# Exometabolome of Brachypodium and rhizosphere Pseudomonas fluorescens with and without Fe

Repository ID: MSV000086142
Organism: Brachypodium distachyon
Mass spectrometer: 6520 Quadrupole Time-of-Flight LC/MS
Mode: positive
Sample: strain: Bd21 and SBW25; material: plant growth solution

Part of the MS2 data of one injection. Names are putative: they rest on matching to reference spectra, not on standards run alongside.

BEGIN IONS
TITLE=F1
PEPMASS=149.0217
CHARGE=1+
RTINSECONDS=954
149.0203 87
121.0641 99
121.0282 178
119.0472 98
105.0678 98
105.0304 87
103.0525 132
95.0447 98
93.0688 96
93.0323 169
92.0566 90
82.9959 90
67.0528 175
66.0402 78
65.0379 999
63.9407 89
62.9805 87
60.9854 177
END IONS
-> Ion formula C8H5O3+; adduct and structure open. Estimated probability 0.99.
Assigned peaks: 65.0379 = C5H5+ (loss of C3O3); 93.0323 = C6H5O+ (loss of C2O2); 121.0282 = C7H5O2+ (loss of CO); 149.0203 = C8H5O3+ (precursor)

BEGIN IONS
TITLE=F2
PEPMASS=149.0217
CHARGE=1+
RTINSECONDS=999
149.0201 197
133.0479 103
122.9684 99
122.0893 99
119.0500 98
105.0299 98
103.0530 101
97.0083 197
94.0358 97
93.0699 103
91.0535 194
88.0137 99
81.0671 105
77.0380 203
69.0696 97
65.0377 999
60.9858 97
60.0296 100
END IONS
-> Ion formula C8H5O3+; adduct and structure open. Estimated probability 0.96.
Assigned peaks: 65.0377 = C5H5+ (loss of C3O3); 77.0380 = C6H5+ (loss of C2O3)

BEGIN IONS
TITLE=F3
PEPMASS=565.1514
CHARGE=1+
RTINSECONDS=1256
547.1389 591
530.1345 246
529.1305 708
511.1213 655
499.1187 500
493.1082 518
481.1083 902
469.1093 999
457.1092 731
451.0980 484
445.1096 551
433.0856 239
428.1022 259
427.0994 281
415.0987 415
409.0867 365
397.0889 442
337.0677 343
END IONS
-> Isoschaftoside, O=c1cc(-c2ccc(O)cc2)oc2c(C3OC(CO)C(O)C(O)C3O)c(O)c(C3OCC(O)C(O)C3O)c(O)c12 or a close isomer (C26H28O14, [M+H]+). Estimated probability 0.99.
Assigned peaks: 337.0677 = C19H13O6+; 397.0889 = C21H17O8+ (loss of C5H12O6); 415.0987 = C21H19O9+ (loss of C5H10O5); 427.0994 = C22H19O9+ (loss of C4H10O5); 433.0856 = C24H17O8+ (loss of C2H12O6); 445.1096 = C22H21O10+ (loss of C4H8O4); 451.0980 = C24H19O9+ (loss of C2H10O5); 457.1092 = C23H21O10+ (loss of C3H8O4); 469.1093 = C24H21O10+ (loss of C2H8O4); 481.1083 = C25H21O10+ (loss of CH8O4); 493.1082 = C26H21O10+ (loss of H8O4); 499.1187 = C25H23O11+ (loss of CH6O3); 511.1213 = C26H23O11+ (loss of 3 H2O); 529.1305 = C26H25O12+ (loss of 2 H2O); 547.1389 = C26H27O13+ (loss of H2O)

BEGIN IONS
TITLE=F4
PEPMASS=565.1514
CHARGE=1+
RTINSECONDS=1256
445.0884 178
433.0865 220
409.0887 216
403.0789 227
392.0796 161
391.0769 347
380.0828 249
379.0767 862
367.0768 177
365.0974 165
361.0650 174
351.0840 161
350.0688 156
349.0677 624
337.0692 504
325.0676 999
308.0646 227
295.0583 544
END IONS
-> Isoschaftoside, O=c1cc(-c2ccc(O)cc2)oc2c(C3OC(CO)C(O)C(O)C3O)c(O)c(C3OCC(O)C(O)C3O)c(O)c12 or a close isomer (C26H28O14, [M+H]+). Estimated probability 0.92.
Assigned peaks: 295.0583 = C17H11O5+; 308.0646 = C18H12O5+•; 325.0676 = C18H13O6+; 337.0692 = C19H13O6+; 351.0840 = C20H15O6+; 365.0974 = C21H17O6+; 367.0768 = C20H15O7+ (loss of C6H14O7); 403.0789 = C23H15O7+ (loss of C3H14O7); 433.0865 = C24H17O8+ (loss of C2H12O6); 445.0884 = C25H17O8+ (loss of CH12O6)
Ranked candidates for C26H28O14 [M+H]+: 0.29 Schaftoside, O=c1cc(-c2ccc(O)cc2)oc2c(C3OCC(O)C(O)C3O)c(O)c(C3OC(CO)C(O)C(O)C3O)c(O)c12; 0.26 Isoschaftoside, O=c1cc(-c2ccc(O)cc2)oc2c(C3OC(CO)C(O)C(O)C3O)c(O)c(C3OCC(O)C(O)C3O)c(O)c12; 0.45 other

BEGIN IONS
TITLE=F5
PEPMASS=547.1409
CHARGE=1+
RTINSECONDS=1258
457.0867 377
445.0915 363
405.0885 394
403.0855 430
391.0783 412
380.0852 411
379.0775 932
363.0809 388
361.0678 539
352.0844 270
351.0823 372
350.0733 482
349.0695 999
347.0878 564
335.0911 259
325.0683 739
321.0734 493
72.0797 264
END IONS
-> C26H27O13+; most likely C26H26O13 as [M+H]+. No structure assigned. Likely class: Flavonoids. Estimated probability 0.92.
Assigned peaks: 321.0734 = C19H13O5+; 325.0683 = C18H13O6+; 347.0878 = C21H15O5+; 349.0695 = C20H13O6+ (loss of C6H14O7); 351.0823 = C20H15O6+ (loss of C6H12O7); 363.0809 = C21H15O6+ (loss of C5H12O7); 379.0775 = C21H15O7+ (loss of C5H12O6); 380.0852 = C21H16O7+•; 403.0855 = C16H19O12+ (loss of C10H8O); 445.0915 = C18H21O13+ (loss of C8H6); 457.0867 = C26H17O8+ (loss of H10O5)

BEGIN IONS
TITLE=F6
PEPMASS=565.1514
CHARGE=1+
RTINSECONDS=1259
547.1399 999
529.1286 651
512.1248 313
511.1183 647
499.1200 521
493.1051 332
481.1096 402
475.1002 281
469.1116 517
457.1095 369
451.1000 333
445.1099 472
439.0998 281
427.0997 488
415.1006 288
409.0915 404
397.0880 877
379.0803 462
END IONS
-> Isoschaftoside, O=c1cc(-c2ccc(O)cc2)oc2c(C3OC(CO)C(O)C(O)C3O)c(O)c(C3OCC(O)C(O)C3O)c(O)c12 or a close isomer (C26H28O14, [M+H]+). Likely class: Flavonoids. Estimated probability 0.93.
Assigned peaks: 397.0880 = C21H17O8+ (loss of C5H12O6); 409.0915 = C15H21O13+ (loss of C11H8O); 415.1006 = C21H19O9+ (loss of C5H10O5); 427.0997 = C22H19O9+ (loss of C4H10O5); 439.0998 = C23H19O9+ (loss of C3H10O5); 445.1099 = C22H21O10+ (loss of C4H8O4); 451.1000 = C24H19O9+ (loss of C2H10O5); 457.1095 = C23H21O10+ (loss of C3H8O4); 469.1116 = C24H21O10+ (loss of C2H8O4); 475.1002 = C26H19O9+ (loss of H10O5); 481.1096 = C25H21O10+ (loss of CH8O4); 499.1200 = C25H23O11+ (loss of CH6O3); 511.1183 = C26H23O11+ (loss of 3 H2O); 512.1248 = C26H24O11+•; 529.1286 = C26H25O12+ (loss of 2 H2O); 547.1399 = C26H27O13+ (loss of H2O)
Ranked candidates for C26H28O14 [M+H]+: 0.27 Isoschaftoside, O=c1cc(-c2ccc(O)cc2)oc2c(C3OC(CO)C(O)C(O)C3O)c(O)c(C3OCC(O)C(O)C3O)c(O)c12; 0.25 Schaftoside, O=c1cc(-c2ccc(O)cc2)oc2c(C3OCC(O)C(O)C3O)c(O)c(C3OC(CO)C(O)C(O)C3O)c(O)c12; 0.48 other

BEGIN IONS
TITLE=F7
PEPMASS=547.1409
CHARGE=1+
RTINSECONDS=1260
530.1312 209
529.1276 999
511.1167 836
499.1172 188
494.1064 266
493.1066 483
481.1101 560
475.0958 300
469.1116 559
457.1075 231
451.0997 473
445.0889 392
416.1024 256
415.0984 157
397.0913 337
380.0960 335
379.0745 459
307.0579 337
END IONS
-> C26H27O13+; most likely C26H26O13 as [M+H]+. No structure assigned. Estimated probability 1.00.
Assigned peaks: 307.0579 = C18H11O5+; 415.0984 = C21H19O9+ (loss of C5H8O4); 445.0889 = C25H17O8+ (loss of CH10O5); 451.0997 = C24H19O9+ (loss of C2H8O4); 457.1075 = C23H21O10+ (loss of C3H6O3); 469.1116 = C24H21O10+ (loss of C2H6O3); 475.0958 = C26H19O9+ (loss of H8O4); 481.1101 = C25H21O10+ (loss of CH6O3); 493.1066 = C26H21O10+ (loss of 3 H2O); 499.1172 = C25H23O11+ (loss of CH4O2); 511.1167 = C26H23O11+ (loss of 2 H2O); 529.1276 = C26H25O12+ (loss of H2O)
Ranked candidates for C26H28O14 [M+H-H2O]+: 0.16 Schaftoside, O=c1cc(-c2ccc(O)cc2)oc2c(C3OCC(O)C(O)C3O)c(O)c(C3OC(CO)C(O)C(O)C3O)c(O)c12; 0.07 Isoschaftoside, O=c1cc(-c2ccc(O)cc2)oc2c(C3OC(CO)C(O)C(O)C3O)c(O)c(C3OCC(O)C(O)C3O)c(O)c12; 0.06 Apigenin 6-C-glucoside 8-C-arabinoside, O=c1cc(-c2ccc(O)cc2)oc2c(C3OC(CO)C(O)C3O)c(O)c(C3OC(CO)C(O)C(O)C3O)c(O)c12; 0.04 O=c1c(C2OCC(O)C(O)C2O)c(-c2ccc(O)cc2)oc2cc(O)c(C3OC(CO)C(O)C(O)C3O)c(O)c12; 0.67 other

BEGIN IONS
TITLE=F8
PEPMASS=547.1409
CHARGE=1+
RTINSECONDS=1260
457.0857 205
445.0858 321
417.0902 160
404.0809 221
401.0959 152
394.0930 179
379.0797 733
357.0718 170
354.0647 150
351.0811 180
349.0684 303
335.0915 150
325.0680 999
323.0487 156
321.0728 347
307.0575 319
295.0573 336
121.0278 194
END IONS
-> C26H27O13+; most likely C26H26O13 as [M+H]+. No structure assigned. Likely class: Flavonoids. Estimated probability 1.00.
Assigned peaks: 121.0278 = C7H5O2+; 295.0573 = C17H11O5+; 307.0575 = C18H11O5+; 321.0728 = C19H13O5+; 325.0680 = C18H13O6+; 349.0684 = C20H13O6+ (loss of C6H14O7); 351.0811 = C20H15O6+ (loss of C6H12O7); 379.0797 = C21H15O7+ (loss of C5H12O6); 445.0858 = C25H17O8+ (loss of CH10O5); 457.0857 = C26H17O8+ (loss of H10O5)
Ranked candidates for C26H28O14 [M+H-H2O]+: 0.15 Schaftoside, O=c1cc(-c2ccc(O)cc2)oc2c(C3OCC(O)C(O)C3O)c(O)c(C3OC(CO)C(O)C(O)C3O)c(O)c12; 0.04 Isoschaftoside, O=c1cc(-c2ccc(O)cc2)oc2c(C3OC(CO)C(O)C(O)C3O)c(O)c(C3OCC(O)C(O)C3O)c(O)c12; 0.03 Apigenin 6-C-glucoside 8-C-arabinoside, O=c1cc(-c2ccc(O)cc2)oc2c(C3OC(CO)C(O)C3O)c(O)c(C3OC(CO)C(O)C(O)C3O)c(O)c12; 0.78 other

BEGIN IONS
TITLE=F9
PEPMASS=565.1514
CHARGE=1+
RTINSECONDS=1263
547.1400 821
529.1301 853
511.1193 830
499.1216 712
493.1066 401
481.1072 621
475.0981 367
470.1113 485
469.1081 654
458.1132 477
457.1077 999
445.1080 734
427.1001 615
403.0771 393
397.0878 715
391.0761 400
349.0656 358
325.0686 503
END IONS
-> Tentative: Isoschaftoside (C26H28O14, [M+H]+), c1(=O)cc(-c2ccc(O)cc2)oc2c(C3OC(CO)C(O)C(O)C3O)c(O)c(C3OCC(O)C(O)C3O)c(O)c12, or a close isomer. Ambiguous: Schaftoside (O=c1cc(-c2ccc(O)cc2)oc2c(C3OCC(O)C(O)C3O)c(O)c(C3OC(CO)C(O)C(O)C3O)c(O)c12) fits too. Compound class: Phenylpropanoids and polyketides / Flavonoids.
Assigned peaks: 325.0686 = C18H13O6+; 397.0878 = C21H17O8+ (loss of C5H12O6); 403.0771 = C23H15O7+ (loss of C3H14O7); 427.1001 = C22H19O9+ (loss of C4H10O5); 445.1080 = C22H21O10+ (loss of C4H8O4); 457.1077 = C23H21O10+ (loss of C3H8O4); 469.1081 = C24H21O10+ (loss of C2H8O4); 499.1216 = C25H23O11+ (loss of CH6O3); 511.1193 = C26H23O11+ (loss of 3 H2O); 529.1301 = C26H25O12+ (loss of 2 H2O); 547.1400 = C26H27O13+ (loss of H2O)

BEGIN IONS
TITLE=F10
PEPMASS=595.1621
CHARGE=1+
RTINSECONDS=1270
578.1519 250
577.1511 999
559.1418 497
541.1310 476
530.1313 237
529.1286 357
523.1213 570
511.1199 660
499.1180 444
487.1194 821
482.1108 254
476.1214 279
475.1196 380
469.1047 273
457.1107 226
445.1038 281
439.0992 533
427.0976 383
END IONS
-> Ion formula C27H31O15+; adduct and structure open. Estimated probability 1.00.
Assigned peaks: 427.0976 = C22H19O9+ (loss of C5H12O6); 457.1107 = C23H21O10+ (loss of C4H10O5); 475.1196 = C23H23O11+ (loss of C4H8O4); 487.1194 = C24H23O11+ (loss of C3H8O4); 499.1180 = C25H23O11+ (loss of C2H8O4); 511.1199 = C26H23O11+ (loss of CH8O4); 523.1213 = C27H23O11+ (loss of H8O4); 529.1286 = C26H25O12+ (loss of CH6O3); 541.1310 = C27H25O12+ (loss of 3 H2O); 559.1418 = C27H27O13+ (loss of 2 H2O); 577.1511 = C27H29O14+ (loss of H2O)

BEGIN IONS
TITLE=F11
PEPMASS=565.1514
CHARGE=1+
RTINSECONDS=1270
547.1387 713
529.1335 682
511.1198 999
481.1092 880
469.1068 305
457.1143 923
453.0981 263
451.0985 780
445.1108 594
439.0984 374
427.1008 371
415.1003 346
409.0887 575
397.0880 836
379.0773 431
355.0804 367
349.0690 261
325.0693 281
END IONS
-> Schaftoside, O=c1cc(-c2ccc(O)cc2)oc2c(C3OCC(O)C(O)C3O)c(O)c(C3OC(CO)C(O)C(O)C3O)c(O)c12 or a close isomer (C26H28O14, [M+H]+). Estimated probability 0.96.
Assigned peaks: 325.0693 = C18H13O6+; 355.0804 = C19H15O7+; 397.0880 = C21H17O8+ (loss of C5H12O6); 415.1003 = C21H19O9+ (loss of C5H10O5); 427.1008 = C22H19O9+ (loss of C4H10O5); 439.0984 = C23H19O9+ (loss of C3H10O5); 445.1108 = C22H21O10+ (loss of C4H8O4); 451.0985 = C24H19O9+ (loss of C2H10O5); 453.0981 = C20H21O12+ (loss of C6H8O2); 469.1068 = C24H21O10+ (loss of C2H8O4); 481.1092 = C25H21O10+ (loss of CH8O4); 511.1198 = C26H23O11+ (loss of 3 H2O); 547.1387 = C26H27O13+ (loss of H2O)
Ranked candidates for C26H28O14 [M+H]+: 0.45 Schaftoside, O=c1cc(-c2ccc(O)cc2)oc2c(C3OCC(O)C(O)C3O)c(O)c(C3OC(CO)C(O)C(O)C3O)c(O)c12; 0.19 Isoschaftoside, O=c1cc(-c2ccc(O)cc2)oc2c(C3OC(CO)C(O)C(O)C3O)c(O)c(C3OCC(O)C(O)C3O)c(O)c12; 0.14 Apigenin 6-C-glucoside 8-C-arabinoside, O=c1cc(-c2ccc(O)cc2)oc2c(C3OC(CO)C(O)C3O)c(O)c(C3OC(CO)C(O)C(O)C3O)c(O)c12; 0.06 O=c1c(C2OCC(O)C(O)C2O)c(-c2ccc(O)cc2)oc2cc(O)c(C3OC(CO)C(O)C(O)C3O)c(O)c12; 0.04 O=c1cc(-c2ccc(O)cc2)oc2c(C3OC(CO)C(O)C(O)C3O)c(O)c(C3OC(CO)C(O)C3O)c(O)c12; 0.12 other

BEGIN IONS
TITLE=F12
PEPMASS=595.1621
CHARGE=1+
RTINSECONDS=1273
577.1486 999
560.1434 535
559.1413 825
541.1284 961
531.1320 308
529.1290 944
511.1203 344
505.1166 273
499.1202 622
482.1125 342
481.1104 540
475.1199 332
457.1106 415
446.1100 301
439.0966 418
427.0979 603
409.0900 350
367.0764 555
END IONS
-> Ion formula C27H31O15+; adduct and structure open. Estimated probability 1.00.
Assigned peaks: 367.0764 = C20H15O7+; 427.0979 = C22H19O9+ (loss of C5H12O6); 457.1106 = C23H21O10+ (loss of C4H10O5); 475.1199 = C23H23O11+ (loss of C4H8O4); 481.1104 = C25H21O10+ (loss of C2H10O5); 499.1202 = C25H23O11+ (loss of C2H8O4); 505.1166 = C20H25O15+ (loss of C7H6); 511.1203 = C26H23O11+ (loss of CH8O4); 529.1290 = C26H25O12+ (loss of CH6O3); 541.1284 = C27H25O12+ (loss of 3 H2O); 559.1413 = C27H27O13+ (loss of 2 H2O); 577.1486 = C27H29O14+ (loss of H2O)

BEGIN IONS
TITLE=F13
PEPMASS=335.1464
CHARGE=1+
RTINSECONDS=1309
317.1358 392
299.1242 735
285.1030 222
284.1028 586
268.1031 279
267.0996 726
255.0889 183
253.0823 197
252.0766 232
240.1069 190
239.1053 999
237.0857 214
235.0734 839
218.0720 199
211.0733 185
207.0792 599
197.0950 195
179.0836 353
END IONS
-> C18H23O6+; most likely C18H22O6 as [M+H]+. No structure assigned. Estimated probability 0.84.
Assigned peaks: 179.0836 = C14H11+ (loss of C4H12O6); 197.0950 = C14H13O+ (loss of C4H10O5); 207.0792 = C15H11O+ (loss of C3H12O5); 218.0720 = C16H10O+•; 235.0734 = C16H11O2+ (loss of C2H12O4); 239.1053 = C16H15O2+ (loss of C2H8O4); 252.0766 = C16H12O3+•; 253.0823 = C16H13O3+ (loss of C2H10O3); 267.0996 = C17H15O3+ (loss of CH8O3); 284.1028 = C17H16O4+•; 299.1242 = C18H19O4+ (loss of 2 H2O); 317.1358 = C18H21O5+ (loss of H2O)
Ranked candidates for C18H22O6 [M+H]+: 0.42 COc1cc(CCO)cc(-c2cc(CCO)cc(OC)c2O)c1O; 0.09 COc1cc(CCc2cc(CO)c(O)c(OC)c2)cc(CO)c1O; 0.08 COc1cc(C(C)O)cc(-c2cc(C(C)O)cc(OC)c2O)c1O; 0.41 other

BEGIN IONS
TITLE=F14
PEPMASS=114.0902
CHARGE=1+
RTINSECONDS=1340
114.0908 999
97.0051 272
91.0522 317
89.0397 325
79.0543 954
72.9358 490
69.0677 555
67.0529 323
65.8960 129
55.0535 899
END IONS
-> Ion formula C6H12NO+; adduct and structure open. Estimated probability 0.96.
Assigned peaks: 55.0535 = C4H7+ (loss of C2H5NO); 67.0529 = C5H7+ (loss of CH5NO); 79.0543 = C6H7+ (loss of H2O + NH3); 114.0908 = C6H12NO+ (precursor)

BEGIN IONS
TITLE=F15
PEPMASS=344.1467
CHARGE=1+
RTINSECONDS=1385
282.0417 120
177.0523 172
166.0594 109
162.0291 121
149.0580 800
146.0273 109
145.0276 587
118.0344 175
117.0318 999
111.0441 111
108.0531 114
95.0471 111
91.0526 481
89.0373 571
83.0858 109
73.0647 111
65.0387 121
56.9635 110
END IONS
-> Ion formula C19H22NO5+; adduct and structure open. Likely class: Cinnamic acids and derivatives. Estimated probability 1.00.
Assigned peaks: 65.0387 = C5H5+; 73.0647 = C4H9O+; 83.0858 = C6H11+; 89.0373 = C7H5+; 91.0526 = C7H7+; 111.0441 = C6H7O2+; 117.0318 = C8H5O+; 145.0276 = C9H5O2+ (loss of C10H17NO3); 149.0580 = C9H9O2+ (loss of C10H13NO3); 162.0291 = C9H6O3+•; 177.0523 = C10H9O3+ (loss of C9H13NO2)

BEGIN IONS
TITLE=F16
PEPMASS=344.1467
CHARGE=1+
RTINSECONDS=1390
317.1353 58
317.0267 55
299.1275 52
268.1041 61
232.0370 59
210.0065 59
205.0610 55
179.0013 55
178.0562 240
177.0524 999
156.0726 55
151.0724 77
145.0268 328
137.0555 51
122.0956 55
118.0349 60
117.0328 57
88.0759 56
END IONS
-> Ion formula C19H22NO5+; adduct and structure open. Likely class: Cinnamic acids and derivatives. Estimated probability 1.00.
Assigned peaks: 88.0759 = C4H10NO+; 117.0328 = C8H5O+; 122.0956 = C8H12N+; 145.0268 = C9H5O2+ (loss of C10H17NO3); 177.0524 = C10H9O3+ (loss of C9H13NO2); 317.1353 = C18H21O5+ (loss of HCN)

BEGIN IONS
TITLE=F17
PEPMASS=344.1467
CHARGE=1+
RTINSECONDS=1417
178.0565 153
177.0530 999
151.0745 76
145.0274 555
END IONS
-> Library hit: n-feruloyl-3-methoxytyramine; C19H21NO5; [M+H]+; COc1cc(C=CC(O)=NCCc2ccc(O)c(OC)c2)ccc1O. Belongs to Phenylpropanoids and polyketides / Cinnamic acids and derivatives.
Assigned peaks: 145.0274 = C9H5O2+ (loss of C10H17NO3); 151.0745 = C9H11O2+ (loss of C10H11NO3); 177.0530 = C10H9O3+ (loss of C9H13NO2)

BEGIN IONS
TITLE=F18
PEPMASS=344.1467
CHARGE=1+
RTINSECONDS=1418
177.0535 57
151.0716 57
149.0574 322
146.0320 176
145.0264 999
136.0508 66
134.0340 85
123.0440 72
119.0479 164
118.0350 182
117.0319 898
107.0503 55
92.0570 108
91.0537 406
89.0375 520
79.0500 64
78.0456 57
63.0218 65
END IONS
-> Ion formula C19H22NO5+; adduct and structure open. Likely class: Cinnamic acids and derivatives. Estimated probability 1.00.
Assigned peaks: 63.0218 = C5H3+; 89.0375 = C7H5+; 91.0537 = C7H7+; 117.0319 = C8H5O+; 119.0479 = C8H7O+; 123.0440 = C7H7O2+; 145.0264 = C9H5O2+ (loss of C10H17NO3); 177.0535 = C10H9O3+ (loss of C9H13NO2)

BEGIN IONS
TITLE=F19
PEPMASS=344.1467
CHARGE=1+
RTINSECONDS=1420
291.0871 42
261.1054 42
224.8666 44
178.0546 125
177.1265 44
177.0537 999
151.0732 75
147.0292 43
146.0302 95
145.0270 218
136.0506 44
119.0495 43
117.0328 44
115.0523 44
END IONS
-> Formula C19H21NO5, ion [M+H]+. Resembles n-feruloyl-3-methoxytyramine (COc1cc(C=CC(O)=NCCc2ccc(O)c(OC)c2)ccc1O) but not peak for peak; possibly an isomer. (Phenylpropanoids and polyketides / Cinnamic acids and derivatives).
Assigned peaks: 117.0328 = C8H5O+; 145.0270 = C9H5O2+ (loss of C10H17NO3); 151.0732 = C9H11O2+ (loss of C10H11NO3); 177.0537 = C10H9O3+ (loss of C9H13NO2)

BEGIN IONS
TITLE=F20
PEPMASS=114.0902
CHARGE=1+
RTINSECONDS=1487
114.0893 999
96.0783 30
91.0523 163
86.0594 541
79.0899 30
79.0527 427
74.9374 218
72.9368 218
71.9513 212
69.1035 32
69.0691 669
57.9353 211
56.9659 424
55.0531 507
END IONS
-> Ion formula C6H12NO+; adduct and structure open. Estimated probability 0.99.
Assigned peaks: 55.0531 = C4H7+ (loss of C2H5NO); 69.0691 = C5H9+ (loss of CH3NO); 79.0527 = C6H7+ (loss of H2O + NH3); 86.0594 = C4H8NO+ (loss of C2H4); 114.0893 = C6H12NO+ (precursor)

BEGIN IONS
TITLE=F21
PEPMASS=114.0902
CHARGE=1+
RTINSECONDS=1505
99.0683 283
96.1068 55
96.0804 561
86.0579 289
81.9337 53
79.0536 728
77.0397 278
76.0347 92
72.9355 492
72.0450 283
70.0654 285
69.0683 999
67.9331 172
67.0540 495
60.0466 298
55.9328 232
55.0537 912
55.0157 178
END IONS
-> C6H12NO+; most likely C6H11NO as [M+H]+. No structure assigned. Estimated probability 0.93.
Assigned peaks: 55.0537 = C4H7+ (loss of C2H5NO); 67.0540 = C5H7+ (loss of CH5NO); 69.0683 = C5H9+ (loss of CH3NO); 70.0654 = C4H8N+ (loss of C2H4O); 79.0536 = C6H7+ (loss of H2O + NH3); 96.0804 = C6H10N+ (loss of H2O)
Ranked candidates: 0.09 Caprolactam, OC1=NCCCCC1 as [M+H]+; 0.05 Leucine, CC(C)CC(N)C(=O)O as [M+H-H2O]+; 0.04 Cyclohexanone oxime, ON=C1CCCCC1 as [M+H]+; 0.82 other

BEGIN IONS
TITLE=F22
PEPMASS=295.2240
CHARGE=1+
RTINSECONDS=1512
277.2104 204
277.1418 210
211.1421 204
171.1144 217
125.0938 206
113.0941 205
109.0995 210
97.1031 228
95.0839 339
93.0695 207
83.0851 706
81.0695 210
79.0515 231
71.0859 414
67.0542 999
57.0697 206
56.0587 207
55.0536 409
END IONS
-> Ion formula C18H31O3+; adduct and structure open. Estimated probability 1.00.
Assigned peaks: 55.0536 = C4H7+; 57.0697 = C4H9+; 67.0542 = C5H7+; 71.0859 = C5H11+; 81.0695 = C6H9+; 83.0851 = C6H11+; 93.0695 = C7H9+; 95.0839 = C7H11+; 109.0995 = C8H13+ (loss of C10H18O3)

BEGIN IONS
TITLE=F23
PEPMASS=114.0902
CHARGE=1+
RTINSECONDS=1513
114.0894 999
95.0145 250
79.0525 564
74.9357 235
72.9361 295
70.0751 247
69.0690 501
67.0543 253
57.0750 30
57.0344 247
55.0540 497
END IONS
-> Ion formula C6H12NO+; adduct and structure open. Estimated probability 0.99.
Assigned peaks: 55.0540 = C4H7+ (loss of C2H5NO); 67.0543 = C5H7+ (loss of CH5NO); 69.0690 = C5H9+ (loss of CH3NO); 79.0525 = C6H7+ (loss of H2O + NH3); 114.0894 = C6H12NO+ (precursor)

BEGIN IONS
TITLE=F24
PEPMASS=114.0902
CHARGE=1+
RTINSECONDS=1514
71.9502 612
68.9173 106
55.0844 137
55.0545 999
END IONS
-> Ion formula C6H12NO+; adduct and structure open. Estimated probability 0.96.
Assigned peaks: 55.0545 = C4H7+ (loss of C2H5NO)

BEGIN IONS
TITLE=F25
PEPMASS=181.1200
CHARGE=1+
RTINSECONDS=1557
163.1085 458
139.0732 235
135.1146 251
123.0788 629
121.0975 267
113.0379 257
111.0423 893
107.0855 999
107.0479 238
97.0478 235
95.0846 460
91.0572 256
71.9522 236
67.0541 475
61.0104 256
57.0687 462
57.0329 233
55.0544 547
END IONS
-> Ion formula C11H17O2+; adduct and structure open. Estimated probability 0.99.
Assigned peaks: 55.0544 = C4H7+ (loss of C7H10O2); 57.0329 = C3H5O+ (loss of C8H12O); 57.0687 = C4H9+ (loss of C7H8O2); 67.0541 = C5H7+ (loss of C6H10O2); 95.0846 = C7H11+ (loss of C4H6O2); 107.0479 = C7H7O+ (loss of C4H10O); 107.0855 = C8H11+ (loss of C3H6O2); 111.0423 = C6H7O2+ (loss of C5H10); 123.0788 = C8H11O+ (loss of C3H6O); 139.0732 = C8H11O2+ (loss of C3H6)
Ranked candidates: 0.24 Dihydroactinidiolide, CC1(C)CCCC2(C)OC(=O)C=C12 as [M+H]+; 0.03 2-(4-hydroxy-4-methylhexyl)-2H-furan-5-one, CCC(C)(O)CCCC1C=CC(=O)O1 as [M+H-H2O]+ (in silico); 0.73 other

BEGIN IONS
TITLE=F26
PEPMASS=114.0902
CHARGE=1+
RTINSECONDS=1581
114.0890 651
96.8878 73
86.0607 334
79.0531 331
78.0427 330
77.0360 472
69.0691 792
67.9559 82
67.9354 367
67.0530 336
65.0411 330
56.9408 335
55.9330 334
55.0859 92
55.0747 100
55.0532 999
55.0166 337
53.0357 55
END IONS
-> Ion formula C6H12NO+; adduct and structure open. Estimated probability 1.00.
Assigned peaks: 55.0166 = C3H3O+ (loss of C3H9N); 55.0532 = C4H7+ (loss of C2H5NO); 67.0530 = C5H7+ (loss of CH5NO); 69.0691 = C5H9+ (loss of CH3NO); 79.0531 = C6H7+ (loss of H2O + NH3)

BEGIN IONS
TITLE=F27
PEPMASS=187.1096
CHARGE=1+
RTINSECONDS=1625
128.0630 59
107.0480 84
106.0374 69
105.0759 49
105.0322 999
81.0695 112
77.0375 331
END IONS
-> Ion formula C13H15O+; adduct and structure open. Estimated probability 1.00.
Assigned peaks: 77.0375 = C6H5+ (loss of C7H10O); 81.0695 = C6H9+ (loss of C7H6O); 105.0322 = C7H5O+ (loss of C6H10); 107.0480 = C7H7O+ (loss of C6H8)

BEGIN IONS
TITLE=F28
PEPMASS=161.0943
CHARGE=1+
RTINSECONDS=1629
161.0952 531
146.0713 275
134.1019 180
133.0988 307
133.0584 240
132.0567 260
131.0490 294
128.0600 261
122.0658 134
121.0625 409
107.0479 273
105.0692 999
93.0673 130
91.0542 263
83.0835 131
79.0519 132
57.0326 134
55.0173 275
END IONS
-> Ion formula C11H13O+; adduct and structure open. Estimated probability 0.98.
Assigned peaks: 55.0173 = C3H3O+ (loss of C8H10); 57.0326 = C3H5O+ (loss of C8H8); 91.0542 = C7H7+ (loss of C4H6O); 105.0692 = C8H9+ (loss of C3H4O); 107.0479 = C7H7O+ (loss of C4H6); 128.0600 = C10H8+•; 131.0490 = C9H7O+ (loss of C2H6); 132.0567 = C9H8O+•; 146.0713 = C10H10O+•; 161.0952 = C11H13O+ (precursor)

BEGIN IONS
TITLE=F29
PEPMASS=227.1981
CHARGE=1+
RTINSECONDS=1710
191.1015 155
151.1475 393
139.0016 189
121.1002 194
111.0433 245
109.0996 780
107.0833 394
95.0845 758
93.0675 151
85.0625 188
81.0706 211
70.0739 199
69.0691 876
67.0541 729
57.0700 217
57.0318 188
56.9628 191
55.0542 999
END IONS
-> C14H27O2+; most likely C14H26O2 as [M+H]+. No structure assigned. Estimated probability 0.95.
Assigned peaks: 55.0542 = C4H7+ (loss of C10H20O2); 57.0700 = C4H9+ (loss of C10H18O2); 67.0541 = C5H7+ (loss of C9H20O2); 69.0691 = C5H9+ (loss of C9H18O2); 95.0845 = C7H11+ (loss of C7H16O2); 109.0996 = C8H13+ (loss of C6H14O2); 121.1002 = C9H13+ (loss of C5H14O2); 151.1475 = C11H19+ (loss of C3H8O2)
